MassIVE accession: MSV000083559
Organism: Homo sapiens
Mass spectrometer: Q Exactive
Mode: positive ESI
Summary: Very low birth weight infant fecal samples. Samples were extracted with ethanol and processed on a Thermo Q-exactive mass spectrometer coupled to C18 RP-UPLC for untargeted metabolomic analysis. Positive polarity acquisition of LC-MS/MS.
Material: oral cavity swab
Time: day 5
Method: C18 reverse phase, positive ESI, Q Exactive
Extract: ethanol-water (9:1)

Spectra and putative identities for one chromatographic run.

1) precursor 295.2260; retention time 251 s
strong (>30%): 179.143 [C12H19O+ (loss of C6H12O2)] 71.086 [C5H11+] 57.070 [C4H9+] 277.216 [C18H29O2+ (loss of H2O)] 99.080 [C6H11O+ (loss of C12H20O2)] 81.070 [C6H9+] 93.070 [C7H9+] 95.085 [C7H11+] 135.117 [C10H15+ (loss of C8H16O3)] 121.101 107.085 [C8H11+ (loss of C10H20O3)] 67.055 [C5H7+] 109.101 [C8H13+ (loss of C10H18O3)]
medium (5-30%): 79.054 [C6H7+]
Result: C18H30O3, seen as [M+H]+: FA 18:3;O.

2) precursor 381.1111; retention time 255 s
strong (>30%): 81.070 [C6H9+] 95.086 [C7H11+] 71.086 [C5H11+] 93.070 [C7H9+] 107.086 [C8H11+] 99.080 [C6H11O+] 109.101 [C8H13+] 125.096 121.101 57.070 [C4H9+] 133.101 [C10H13+] 123.080 69.070 [C5H9+] 85.065 [C5H9O+]
Result: Formula only (level 4): C20H22O5, [M+K]+.

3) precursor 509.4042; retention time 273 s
strong (>30%): 89.060 133.086 57.070 [C4H9+] 71.086 [C5H11+] 85.101 [C6H13+]
medium (5-30%): 177.112 69.070 [C5H9+]
weak (<5%): 73.065 [C4H9O+] 99.117 [C7H15+] 87.044 [C4H7O2+] 90.063 111.117 117.091 83.086
Result: Likely formula C27H56O8 ([M+H]+, ion C27H57O8+). Confidence 0.99.
Possible structures for C27H56O8 [M+H]+ (probability): CCCCCCCCCCCCCOCCOCCOCCOCCOCCOCCOCCO: 0.30 | CC(C)CCCCCCCCCCOCCOCCOCCOCCOCCOCCOCCO: 0.10 | not listed: 0.60

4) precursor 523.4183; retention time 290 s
strong (>30%): 89.060 71.086 [C5H11+] 133.086 57.070 [C4H9+] 87.044 [C4H7O2+] 85.101 [C6H13+]
medium (5-30%): 177.113 81.070 [C6H9+] 69.070 [C5H9+] 73.065 [C4H9O+] 99.044 [C5H7O2+] 109.101 [C8H13+] 59.050 [C3H7O+] 83.086 [C6H11+]
Result: Likely formula C28H58O8 ([M+H]+, ion C28H59O8+). Likely class: Organooxygen compounds. Confidence 0.95.
Possible structures for C28H58O8 [M+H]+ (probability): CCCCCCCCCCCCCCOCCOCCOCCOCCOCCOCCOCCO: 0.48 | CCCCCCCCCCCC(C)COCCOCCOCCOCCOCCOCCOCCO (in silico): 0.03 | not listed: 0.49

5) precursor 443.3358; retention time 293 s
strong (>30%): 95.086 [C7H11+] 81.070 [C6H9+] 133.101 [C10H13+] 71.086 [C5H11+] 57.070 [C4H9+] 109.101 [C8H13+] 407.331 425.344 69.070 [C5H9+] 107.086 [C8H11+] 97.101 [C7H13+] 127.075 [C7H11O2+] 83.086 [C6H11+] 85.101 [C6H13+]
Result: Ion C25H47O6+; neutral C25H46O6, RDBE 3; structure open.

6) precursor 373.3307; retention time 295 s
strong (>30%): 273.257 95.086 [C7H11+] 81.070 [C6H9+] 291.268 97.101 [C7H13+] 83.086 [C6H11+] 109.101 [C8H13+] 69.070 [C5H9+] 133.101 [C10H13+] 57.070 [C4H9+] 121.101 67.055 [C5H7+] 161.132 [C12H17+] 147.117 [C11H15+]
Result: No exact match. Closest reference: MG 24:1 ([M+H]+ 441.3938), shifted by -68.0626 (-C5H8). 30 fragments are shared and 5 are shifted. That gives C22H44O4 ([M+H]+). Treat the relationship as a lead only.

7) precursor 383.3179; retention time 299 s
strong (>30%): 383.314 [precursor]
medium (5-30%): 95.086 [C7H11+] 81.070 [C6H9+] 83.086 [C6H11+] 109.101 [C8H13+] 57.070 [C4H9+] 93.070 [C7H9+] 69.070 [C5H9+] 71.086 [C5H11+]
weak (<5%): 107.085 [C8H11+] 121.101 135.117 [C10H15+] 123.117 [C9H15+] 85.065 [C5H9O+]
Result: Composition C23H43O4+; not identified further. Confidence 1.00.

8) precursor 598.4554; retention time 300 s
strong (>30%): 89.060 [C4H9O2+] 133.086 [C6H13O3+] 73.029 71.086 [C5H11+] 57.070 [C4H9+]
medium (5-30%): 85.101 [C6H13+] 177.112 [C8H17O4+] 87.044 [C4H7O2+] 371.229 117.091 [C6H13O2+] 69.070 [C5H9+] 107.086 81.070 [C6H9+] 83.086 [C6H11+]
Result: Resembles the [M+NH4]+ spectrum of Polidocanol (CCCCCCCCCCCCOCCOCCOCCOCCOCCOCCOCCOCCOCCO, m/z 600.4681); the precursor differs by -H2. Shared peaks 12, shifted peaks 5. Ion C30H64NO10+, neutral C30H60O10. The link is tentative.

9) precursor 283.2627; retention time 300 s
strong (>30%): 219.211 [C16H27+ (loss of C2H8O2)] 83.086 [C6H11+] 69.070 [C5H9+] 135.117 [C10H15+ (loss of C8H20O2)] 97.101 [C7H13+ (loss of C11H22O2)] 121.101 81.070 [C6H9+] 95.086 [C7H11+ (loss of C11H24O2)] 149.133 [C11H17+ (loss of C7H18O2)] 57.070 [C4H9+] 237.221 [C16H29O+ (loss of C2H6O)] 107.086 [C8H11+ (loss of C10H24O2)] 109.101 [C8H13+ (loss of C10H22O2)] 71.086 [C5H11+]
Result: Composition C18H35O2+; not identified further. Confidence 1.00.

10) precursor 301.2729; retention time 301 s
strong (>30%): 113.060 [C6H9O2+ (loss of C12H28O)] 69.070 [C5H9+] 81.070 [C6H9+] 83.086 [C6H11+] 121.101 95.086 [C7H11+] 135.117 [C10H15+ (loss of C8H22O3)] 219.211 [C16H27+ (loss of C2H10O3)] 97.101 [C7H13+] 109.101 [C8H13+ (loss of C10H24O3)] 57.070 [C4H9+] 107.086 [C8H11+ (loss of C10H26O3)] 237.221 [C16H29O+ (loss of C2H8O2)] 149.133 [C11H17+ (loss of C7H20O3)]
Result: Likely formula C18H36O3 ([M+H]+, ion C18H37O3+). Confidence 0.99.

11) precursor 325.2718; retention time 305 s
strong (>30%): 325.271 [precursor]
medium (5-30%): 95.086 [C7H11+] 81.070 [C6H9+] 253.216 109.101 [C8H13+] 57.070 [C4H9+] 69.070 [C5H9+] 83.086 [C6H11+] 67.055 [C5H7+] 71.086 [C5H11+] 121.101 135.117 [C10H15+ (loss of C10H22O3)] 123.117 [C9H15+] 307.263 [C20H35O2+ (loss of H2O)]
Result: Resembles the [M+H]+ spectrum of FA 18:1 (m/z 283.2632); the precursor differs by +C2H2O. (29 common, 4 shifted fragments) That gives C20H36O3 ([M+H]+). Treat the relationship as a lead only.

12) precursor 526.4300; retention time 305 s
strong (>30%): 89.060 133.086 71.086 [C5H11+] 57.070 [C4H9+] 299.257 87.044 [C4H7O2+]
medium (5-30%): 99.044 [C5H7O2+] 85.101 [C6H13+] 81.070 [C6H9+] 95.085 [C7H11+] 109.101 [C8H13+] 193.122 [C12H17O2+] 133.101 [C10H13+] 97.101 [C7H13+]
Result: Likely formula C27H56O8 ([M+NH4]+, ion C27H60NO8+). Likely class: Organooxygen compounds. Confidence 0.90.
Possible structures for C27H56O8 [M+NH4]+ (probability): CCCCCCCCCCCCCOCCOCCOCCOCCOCCOCCOCCO: 0.30 | CC(C)CCCCCCCCCCOCCOCCOCCOCCOCCOCCOCCO: 0.06 | not listed: 0.64
